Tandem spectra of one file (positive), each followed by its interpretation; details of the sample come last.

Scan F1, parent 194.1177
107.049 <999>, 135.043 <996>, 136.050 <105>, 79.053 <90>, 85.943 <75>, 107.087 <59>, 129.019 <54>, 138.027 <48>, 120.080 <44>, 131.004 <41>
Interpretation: Ion formula C11H16NO2+; adduct and structure open. Confidence 1.00. Retention time: 4.6 min.
Candidates, with the chance of each: (4-carboxyphenyl)methyl-trimethylazanium, C[N+](C)(C)Cc1ccc(C(=O)O)cc1 as [M]+: 14%; 2-phenyl-2-(trimethylazaniumyl)acetate, C[N+](C)(C)C(C(=O)[O-])c1ccccc1 as [M+H]+: 3%; C[N+](C)(C)CC(=O)c1ccc(O)cc1 as [M]+ (in silico): 3%; something else: 80%
Peak formulas, by exact mass: 79.053: C6H7+; 107.049: C7H7O+ (loss of C4H9NO); 120.080: C8H10N+ (loss of C3H6O2); 135.043: C8H7O2+ (loss of C3H9N)

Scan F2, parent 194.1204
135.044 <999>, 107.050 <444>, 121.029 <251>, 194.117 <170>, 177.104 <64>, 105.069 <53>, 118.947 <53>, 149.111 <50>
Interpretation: Ion formula C11H16NO2+; adduct and structure open. Confidence 0.92. Retention time: 5.6 min.
Peak formulas, by exact mass: 107.050: C7H7O+ (loss of C4H9NO); 121.029: C7H5O2+ (loss of C4H11N); 135.044: C8H7O2+ (loss of C3H9N); 194.117: C11H16NO2+ (precursor)

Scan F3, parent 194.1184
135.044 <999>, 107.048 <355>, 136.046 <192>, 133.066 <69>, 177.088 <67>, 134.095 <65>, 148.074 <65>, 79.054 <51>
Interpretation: Ion formula C11H16NO2+; adduct and structure open. Confidence 0.99. Retention time: 5.9 min.
Peak formulas, by exact mass: 79.054: C6H7+; 135.044: C8H7O2+ (loss of C3H9N)

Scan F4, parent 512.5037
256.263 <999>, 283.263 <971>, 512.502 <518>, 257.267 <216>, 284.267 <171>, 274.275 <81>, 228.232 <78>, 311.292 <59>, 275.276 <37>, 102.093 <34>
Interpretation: Ion formula C32H66NO3+; adduct and structure open. Likely class: Fatty Acyls. Confidence 0.94. Retention time: 6.7 min.
Peak formulas, by exact mass: 228.232: C14H30NO+; 256.263: C16H34NO+; 274.275: C16H36NO2+; 283.263: C18H35O2+; 512.502: C32H66NO3+ (precursor)

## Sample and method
Mass spectrometer: maXis
Run type: blank
Method: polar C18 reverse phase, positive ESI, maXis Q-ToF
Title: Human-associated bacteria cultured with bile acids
